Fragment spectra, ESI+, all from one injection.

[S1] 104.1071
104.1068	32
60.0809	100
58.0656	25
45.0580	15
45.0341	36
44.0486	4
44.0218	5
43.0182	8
Choline, C5H14NO, [M]+, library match (level 2). SMILES C[N+](C)(C)CCO Isomers are not excluded. Compound class: Organonitrogen compounds. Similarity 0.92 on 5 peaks. RT 12.9 min.
Fragment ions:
  44.0486 C2H6N+ (C3H8O lost)
  45.0341 C2H5O+ (C3H9N lost)
  58.0656 C3H8N+ dimethyliminium
  60.0809 C3H10N+ protonated trimethylamine
  104.1068 C5H14NO+ precursor

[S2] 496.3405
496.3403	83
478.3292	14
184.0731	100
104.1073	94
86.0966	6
Level 3: LPC 16:0 | C24H50NO7P | [M+H]+. Branching and the place of the chain on the backbone are not determined. RT 12.9 min.
Fragment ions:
  86.0966 C5H12N+
  104.1073 C5H14NO+
  184.0731 C5H15NO4P+
  478.3292 C24H49NO6P+ (H2O lost)
  496.3403 C24H51NO7P+ precursor

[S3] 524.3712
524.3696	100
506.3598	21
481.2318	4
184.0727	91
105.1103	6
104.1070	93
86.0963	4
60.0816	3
[M+H]+ of LPC 18:0, C26H54NO7P (rule-based lipid annotation). Branching and the place of the chain on the backbone are not determined. RT 13.0 min.
Fragment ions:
  86.0963 C5H12N+
  104.1070 C5H14NO+
  184.0727 C5H15NO4P+
  506.3598 C26H53NO6P+ (H2O lost)
  524.3696 C26H55NO7P+ precursor

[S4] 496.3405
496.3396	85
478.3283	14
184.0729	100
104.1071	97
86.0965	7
Fragments are those of a lysophosphatidylcholine. Mass fits LPC 16:0, C24H50NO7P, as [M+H]+. RT 13.0 min.
Fragment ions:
  86.0965 C5H12N+
  104.1071 C5H14NO+
  184.0729 C5H15NO4P+
  478.3283 C24H49NO6P+ (H2O lost)
  496.3396 C24H51NO7P+ precursor

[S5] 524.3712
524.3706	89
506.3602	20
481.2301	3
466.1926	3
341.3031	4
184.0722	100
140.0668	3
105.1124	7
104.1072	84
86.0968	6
Fragments are those of a lysophosphatidylcholine. Mass fits LPC 18:0, C26H54NO7P, as [M+H]+. Branching and the place of the chain on the backbone are not determined. RT 13.0 min.
Fragment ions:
  86.0968 C5H12N+
  104.1072 C5H14NO+
  184.0722 C5H15NO4P+
  341.3031 C21H41O3+
  506.3602 C26H53NO6P+ (H2O lost)
  524.3706 C26H55NO7P+ precursor

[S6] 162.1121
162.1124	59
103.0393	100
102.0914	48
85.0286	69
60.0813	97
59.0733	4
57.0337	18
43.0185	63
The ion is C7H16NO3+. Class: Organonitrogen compounds. RT 13.0 min.
Fragment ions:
  43.0185 C2H3O+
  57.0337 C3H5O+
  60.0813 C3H10N+
  85.0286 C4H5O2+ (C3H11NO lost)
  102.0914 C5H12NO+ (C2H4O2 lost)
  103.0393 C4H7O3+ (C3H9N lost)
  162.1124 C7H16NO3+ precursor

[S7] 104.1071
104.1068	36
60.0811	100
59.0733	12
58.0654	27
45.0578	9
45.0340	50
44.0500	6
Level 2: Choline | C5H14NO | [M]+ | C[N+](C)(C)CCO. Belongs to Organic nitrogen compounds / Organonitrogen compounds. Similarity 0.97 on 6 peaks. Possibly an in-source product of S4. RT 13.0 min.
Fragment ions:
  44.0500 C2H6N+ (C3H8O lost)
  45.0340 C2H5O+ (C3H9N lost)
  58.0654 C3H8N+ dimethyliminium
  60.0811 C3H10N+ protonated trimethylamine
  104.1068 C5H14NO+ precursor

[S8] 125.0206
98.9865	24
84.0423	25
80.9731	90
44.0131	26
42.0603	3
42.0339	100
Unassigned. RT 13.1 min.

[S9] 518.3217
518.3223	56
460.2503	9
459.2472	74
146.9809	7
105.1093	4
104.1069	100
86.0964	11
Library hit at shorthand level: LPC 16:0 | C24H50NO7P | [M+Na]+. Belongs to lysophosphatidylcholine. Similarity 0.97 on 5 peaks. RT 13.3 min.
Fragment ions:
  86.0964 C5H12N+
  104.1069 C5H14NO+
  146.9809 C2H5NaO4P+
  459.2472 C21H41NaO7P+ (C3H9N lost)
  518.3223 C24H50NNaO7P+ precursor

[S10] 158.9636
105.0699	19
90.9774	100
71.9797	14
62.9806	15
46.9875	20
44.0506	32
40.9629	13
Unknown. RT 13.4 min.

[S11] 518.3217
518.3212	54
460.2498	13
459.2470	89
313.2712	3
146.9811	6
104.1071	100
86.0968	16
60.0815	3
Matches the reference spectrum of LPC 16:0: C24H50NO7P, ion [M+Na]+. Branching and the place of the chain on the backbone are not determined. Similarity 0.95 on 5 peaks. RT 13.4 min.
Fragment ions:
  86.0968 C5H12N+
  104.1071 C5H14NO+
  146.9811 C2H5NaO4P+
  459.2470 C21H41NaO7P+ (C3H9N lost)
  518.3212 C24H50NNaO7P+ precursor

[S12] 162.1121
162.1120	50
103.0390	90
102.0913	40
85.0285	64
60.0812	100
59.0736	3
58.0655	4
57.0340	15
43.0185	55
The ion is C7H16NO3+. RT 13.5 min.
Fragment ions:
  43.0185 C2H3O+
  57.0340 C3H5O+
  60.0812 C3H10N+
  85.0285 C4H5O2+ (C3H11NO lost)
  102.0913 C5H12NO+ (C2H4O2 lost)
  103.0390 C4H7O3+ (C3H9N lost)
  162.1120 C7H16NO3+ precursor

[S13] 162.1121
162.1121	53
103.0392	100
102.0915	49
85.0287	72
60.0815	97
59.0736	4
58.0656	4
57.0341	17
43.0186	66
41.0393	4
The ion is C7H16NO3+. Class: Organonitrogen compounds. RT 13.6 min.
Fragment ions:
  43.0186 C2H3O+
  57.0341 C3H5O+
  60.0815 C3H10N+
  85.0287 C4H5O2+ (C3H11NO lost)
  102.0915 C5H12NO+ (C2H4O2 lost)
  103.0392 C4H7O3+ (C3H9N lost)
  162.1121 C7H16NO3+ precursor

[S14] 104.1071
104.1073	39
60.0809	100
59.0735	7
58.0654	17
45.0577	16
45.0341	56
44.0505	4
C5H14NO, seen as [M]+. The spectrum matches Choline, C[N+](C)(C)CCO (MSI level 2). Stereochemistry is not determined. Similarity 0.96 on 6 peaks. RT 13.6 min.
Fragment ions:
  45.0341 C2H5O+ (C3H9N lost)
  58.0654 C3H8N+ dimethyliminium
  60.0809 C3H10N+ protonated trimethylamine
  104.1073 C5H14NO+ precursor

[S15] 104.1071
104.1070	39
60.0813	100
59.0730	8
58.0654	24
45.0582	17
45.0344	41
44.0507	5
Putatively Choline (C5H14NO, [M]+): C[N+](C)(C)CCO. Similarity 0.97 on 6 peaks. RT 13.6 min.
Fragment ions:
  45.0344 C2H5O+ (C3H9N lost)
  58.0654 C3H8N+ dimethyliminium
  60.0813 C3H10N+ protonated trimethylamine
  104.1070 C5H14NO+ precursor

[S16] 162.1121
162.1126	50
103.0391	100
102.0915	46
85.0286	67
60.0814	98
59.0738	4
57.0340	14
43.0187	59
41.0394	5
The ion is C7H16NO3+. Class: Organonitrogen compounds. RT 14.1 min.
Fragment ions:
  41.0394 C3H5+
  43.0187 C2H3O+
  57.0340 C3H5O+
  60.0814 C3H10N+
  85.0286 C4H5O2+ (C3H11NO lost)
  102.0915 C5H12NO+ (C2H4O2 lost)
  103.0391 C4H7O3+ (C3H9N lost)
  162.1126 C7H16NO3+ precursor

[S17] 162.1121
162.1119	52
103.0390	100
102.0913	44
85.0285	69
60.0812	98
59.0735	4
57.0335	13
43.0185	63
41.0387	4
The ion is C7H16NO3+. RT 14.1 min.
Fragment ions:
  43.0185 C2H3O+
  57.0335 C3H5O+
  60.0812 C3H10N+
  85.0285 C4H5O2+ (C3H11NO lost)
  102.0913 C5H12NO+ (C2H4O2 lost)
  103.0390 C4H7O3+ (C3H9N lost)
  162.1119 C7H16NO3+ precursor

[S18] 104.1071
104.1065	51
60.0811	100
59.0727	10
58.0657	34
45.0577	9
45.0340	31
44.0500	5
C5H14NO, seen as [M]+. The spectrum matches Choline, C[N+](C)(C)CCO (MSI level 2). Regioisomers cannot be ruled out by MS2. Class: Organic nitrogen compounds > Organonitrogen compounds. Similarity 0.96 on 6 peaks. RT 14.2 min.
Fragment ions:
  44.0500 C2H6N+ (C3H8O lost)
  45.0340 C2H5O+ (C3H9N lost)
  58.0657 C3H8N+ dimethyliminium
  60.0811 C3H10N+ protonated trimethylamine
  104.1065 C5H14NO+ precursor

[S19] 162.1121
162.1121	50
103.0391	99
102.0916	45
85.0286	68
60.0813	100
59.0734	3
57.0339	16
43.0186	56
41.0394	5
The ion is C7H16NO3+. RT 14.6 min.
Fragment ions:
  41.0394 C3H5+
  43.0186 C2H3O+
  57.0339 C3H5O+
  60.0813 C3H10N+
  85.0286 C4H5O2+ (C3H11NO lost)
  102.0916 C5H12NO+ (C2H4O2 lost)
  103.0391 C4H7O3+ (C3H9N lost)
  162.1121 C7H16NO3+ precursor

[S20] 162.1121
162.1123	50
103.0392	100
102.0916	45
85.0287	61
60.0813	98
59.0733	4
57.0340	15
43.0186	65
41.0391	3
The ion is C7H16NO3+. Class: Organonitrogen compounds. RT 14.7 min.
Fragment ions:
  43.0186 C2H3O+
  57.0340 C3H5O+
  60.0813 C3H10N+
  85.0287 C4H5O2+ (C3H11NO lost)
  102.0916 C5H12NO+ (C2H4O2 lost)
  103.0392 C4H7O3+ (C3H9N lost)
  162.1123 C7H16NO3+ precursor

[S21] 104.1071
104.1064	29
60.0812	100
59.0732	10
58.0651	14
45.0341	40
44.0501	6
[M]+ of Choline (C5H14NO); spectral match. C[N+](C)(C)CCO Regioisomers cannot be ruled out by MS2. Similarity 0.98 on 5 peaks. RT 14.8 min.
Fragment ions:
  44.0501 C2H6N+ (C3H8O lost)
  45.0341 C2H5O+ (C3H9N lost)
  58.0651 C3H8N+ dimethyliminium
  60.0812 C3H10N+ protonated trimethylamine
  104.1064 C5H14NO+ precursor

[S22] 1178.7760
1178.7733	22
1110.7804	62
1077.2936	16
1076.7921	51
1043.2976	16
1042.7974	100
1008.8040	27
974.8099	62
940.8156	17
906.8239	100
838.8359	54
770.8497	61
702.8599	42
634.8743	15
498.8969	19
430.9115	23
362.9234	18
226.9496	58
Unknown. RT 15.0 min.

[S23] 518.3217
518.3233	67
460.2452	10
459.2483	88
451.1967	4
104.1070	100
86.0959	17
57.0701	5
Lipid LPC 16:0 (C24H50NO7P, [M+Na]+); chains and positions are not fixed. RT 15.1 min.
Fragment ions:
  57.0701 C4H9+
  86.0959 C5H12N+
  104.1070 C5H14NO+
  459.2483 C21H41NaO7P+ (C3H9N lost)
  460.2452 C20H40NNaO7P+ (C4H10 lost)
  518.3233 C24H50NNaO7P+ precursor

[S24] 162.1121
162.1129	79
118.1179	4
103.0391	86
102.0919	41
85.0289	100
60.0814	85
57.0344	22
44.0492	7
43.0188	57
The ion is C7H16NO3+. Class: Organonitrogen compounds. RT 15.2 min.
Fragment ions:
  43.0188 C2H3O+
  44.0492 C2H6N+
  57.0344 C3H5O+
  60.0814 C3H10N+
  85.0289 C4H5O2+ (C3H11NO lost)
  102.0919 C5H12NO+ (C2H4O2 lost)
  103.0391 C4H7O3+ (C3H9N lost)
  162.1129 C7H16NO3+ precursor

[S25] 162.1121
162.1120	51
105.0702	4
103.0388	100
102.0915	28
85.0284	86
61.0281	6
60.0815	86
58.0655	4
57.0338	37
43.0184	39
The ion is C7H16NO3+. Class: Organonitrogen compounds. RT 15.2 min.
Fragment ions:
  43.0184 C2H3O+
  57.0338 C3H5O+
  60.0815 C3H10N+
  61.0281 C2H5O2+
  85.0284 C4H5O2+ (C3H11NO lost)
  102.0915 C5H12NO+ (C2H4O2 lost)
  103.0388 C4H7O3+ (C3H9N lost)
  162.1120 C7H16NO3+ precursor

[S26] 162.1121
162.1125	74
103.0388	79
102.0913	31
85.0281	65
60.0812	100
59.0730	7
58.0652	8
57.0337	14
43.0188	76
The ion is C7H16NO3+. Class: Organonitrogen compounds. RT 15.8 min.
Fragment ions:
  43.0188 C2H3O+
  57.0337 C3H5O+
  58.0652 C3H8N+
  60.0812 C3H10N+
  85.0281 C4H5O2+ (C3H11NO lost)
  102.0913 C5H12NO+ (C2H4O2 lost)
  103.0388 C4H7O3+ (C3H9N lost)
  162.1125 C7H16NO3+ precursor

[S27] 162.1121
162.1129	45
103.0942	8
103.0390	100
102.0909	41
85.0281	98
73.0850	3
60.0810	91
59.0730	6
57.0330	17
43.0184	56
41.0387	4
The ion is C7H16NO3+. Class: Organonitrogen compounds. RT 15.9 min.
Fragment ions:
  43.0184 C2H3O+
  57.0330 C3H5O+
  60.0810 C3H10N+
  85.0281 C4H5O2+ (C3H11NO lost)
  102.0909 C5H12NO+ (C2H4O2 lost)
  103.0390 C4H7O3+ (C3H9N lost)
  162.1129 C7H16NO3+ precursor

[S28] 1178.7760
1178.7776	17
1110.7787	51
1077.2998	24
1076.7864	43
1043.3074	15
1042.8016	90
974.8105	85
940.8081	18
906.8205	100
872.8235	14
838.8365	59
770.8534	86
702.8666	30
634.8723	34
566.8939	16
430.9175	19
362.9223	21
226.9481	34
Not annotated. RT 16.1 min.

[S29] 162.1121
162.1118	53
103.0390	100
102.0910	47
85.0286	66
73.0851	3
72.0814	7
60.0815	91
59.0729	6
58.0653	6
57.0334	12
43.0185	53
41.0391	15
The ion is C7H16NO3+. Class: Organonitrogen compounds. RT 16.4 min.
Fragment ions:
  41.0391 C3H5+
  43.0185 C2H3O+
  57.0334 C3H5O+
  58.0653 C3H8N+
  60.0815 C3H10N+
  72.0814 C4H10N+ (C3H6O3 lost)
  85.0286 C4H5O2+ (C3H11NO lost)
  102.0910 C5H12NO+ (C2H4O2 lost)
  103.0390 C4H7O3+ (C3H9N lost)
  162.1118 C7H16NO3+ precursor

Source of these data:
Organism: Homo sapiens
Acquired on: 6545 Q-TOF LC/MS
Dose: 20 uL injection
Project: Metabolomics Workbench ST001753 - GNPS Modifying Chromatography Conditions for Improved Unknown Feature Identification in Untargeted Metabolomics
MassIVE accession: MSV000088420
